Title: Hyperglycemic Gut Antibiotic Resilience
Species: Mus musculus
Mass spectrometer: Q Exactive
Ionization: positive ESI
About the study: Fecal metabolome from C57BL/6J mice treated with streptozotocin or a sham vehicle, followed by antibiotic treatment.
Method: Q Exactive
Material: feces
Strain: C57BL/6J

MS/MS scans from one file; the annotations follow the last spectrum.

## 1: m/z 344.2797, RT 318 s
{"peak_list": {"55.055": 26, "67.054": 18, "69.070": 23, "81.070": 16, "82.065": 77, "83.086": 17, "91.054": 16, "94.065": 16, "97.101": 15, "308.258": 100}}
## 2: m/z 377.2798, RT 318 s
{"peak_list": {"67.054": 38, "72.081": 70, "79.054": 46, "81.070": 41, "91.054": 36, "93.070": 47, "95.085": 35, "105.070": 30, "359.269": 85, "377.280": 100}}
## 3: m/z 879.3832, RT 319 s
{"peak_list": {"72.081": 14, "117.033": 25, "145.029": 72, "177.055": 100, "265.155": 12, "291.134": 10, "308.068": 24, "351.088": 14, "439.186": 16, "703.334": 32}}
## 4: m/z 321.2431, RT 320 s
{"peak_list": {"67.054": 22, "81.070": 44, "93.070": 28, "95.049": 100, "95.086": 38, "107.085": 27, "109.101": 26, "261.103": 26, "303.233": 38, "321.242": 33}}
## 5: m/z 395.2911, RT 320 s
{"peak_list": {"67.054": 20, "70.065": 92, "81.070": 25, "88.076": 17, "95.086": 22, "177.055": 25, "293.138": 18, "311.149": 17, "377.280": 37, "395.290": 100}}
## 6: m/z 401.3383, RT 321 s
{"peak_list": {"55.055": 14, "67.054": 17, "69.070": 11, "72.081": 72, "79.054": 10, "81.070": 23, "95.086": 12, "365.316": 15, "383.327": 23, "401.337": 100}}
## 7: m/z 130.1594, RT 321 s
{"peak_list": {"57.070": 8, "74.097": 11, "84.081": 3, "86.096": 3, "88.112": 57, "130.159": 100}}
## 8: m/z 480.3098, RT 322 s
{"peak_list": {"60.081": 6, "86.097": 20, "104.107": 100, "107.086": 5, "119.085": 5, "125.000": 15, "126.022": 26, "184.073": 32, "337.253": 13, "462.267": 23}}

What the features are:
1 (344.2797): Composition C19H38NO4+; not identified further.
Fragment ions: 55.055 = C4H7+ | 67.054 = C5H7+ | 69.070 = C5H9+ | 81.070 = C6H9+ | 82.065 = C5H8N+ | 83.086 = C6H11+ | 91.054 = C7H7+ | 94.065 = C6H8N+ | 97.101 = C7H13+ | 308.258 = C19H34NO2+ (loss of 2 H2O)
2 (377.2798): Composition C22H37N2O3+; not identified further. Confidence 0.99.
Fragment ions: 67.054 = C5H7+ | 72.081 = C4H10N+ | 79.054 = C6H7+ | 81.070 = C6H9+ | 91.054 = C7H7+ | 93.070 = C7H9+ | 95.085 = C7H11+ | 105.070 = C8H9+ | 359.269 = C22H35N2O2+ (loss of H2O) | 377.280 = precursor
3 (879.3832): C48H55N4O12+; most likely C48H54N4O12 as [M+H]+. No structure assigned.
Fragment ions: 72.081 = C4H10N+ | 117.033 = C8H5O+ | 145.029 = C9H5O2+ | 177.055 = C10H9O3+ | 265.155 = C14H21N2O3+ | 291.134 = C15H19N2O4+ | 308.068 = C16H10N3O4+ | 439.186 = C24H27N2O6+ | 703.334 = C38H47N4O9+ (loss of C10H8O3)
Possible structures for C48H54N4O12 [M+H]+ (probability): COc1cc(C=CC(=O)NCCCCNC(=O)C=Cc2cc(OC)c3c(c2)C(C(=O)NCCCCNC(=O)C=Cc2ccc(O)c(OC)c2)C(c2ccc(O)c(OC)c2)O3)ccc1O (in silico): 0.14 | something else: 0.86
4 (321.2431): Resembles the [M+H]+ spectrum of FA 18:3 methyl ester (m/z 293.2475); the precursor differs by +CO. That gives C20H32O3 ([M+H]+). The formula is firmer than the structure.
Fragment ions: 67.054 = C5H7+ | 81.070 = C6H9+ | 93.070 = C7H9+ | 95.049 = C6H7O+ | 95.086 = C7H11+ | 107.085 = C8H11+ | 109.101 = C8H13+ | 321.242 = precursor
5 (395.2911): Ion formula probably C22H39N2O4+.
Fragment ions: 67.054 = C5H7+ | 70.065 = C4H8N+ | 81.070 = C6H9+ | 88.076 = C4H10NO+ | 95.086 = C7H11+ | 177.055 = C10H9O3+ | 377.280 = C22H37N2O3+ (loss of H2O) | 395.290 = precursor
6 (401.3383): C22H45N2O4+; most likely C22H44N2O4 as [M+H]+. No structure assigned.
Fragment ions: 55.055 = C4H7+ | 67.054 = C5H7+ | 69.070 = C5H9+ | 72.081 = C4H10N+ | 79.054 = C6H7+ | 81.070 = C6H9+ | 95.086 = C7H11+ | 365.316 = C22H41N2O2+ (loss of 2 H2O) | 383.327 = C22H43N2O3+ (loss of H2O) | 401.337 = precursor
7 (130.1594): Composition C8H20N+; not identified further. Class: Organonitrogen compounds. Confidence 1.00.
Fragment ions: 57.070 = C4H9+ (loss of C4H11N) | 74.097 = C4H12N+ (loss of C4H8) | 86.096 = C5H12N+ (loss of C3H8) | 88.112 = C5H14N+ (loss of C3H6) | 130.159 = precursor
8 (480.3098): Level 3: LPC 15:1 | C23H46NO7P | [M+H]+.
Fragment ions: 60.081 = C3H10N+ | 86.097 = C5H12N+ | 104.107 = C5H14NO+ | 107.086 = C8H11+ | 119.085 = C9H11+ | 125.000 = C2H6O4P+ | 184.073 = C5H15NO4P+
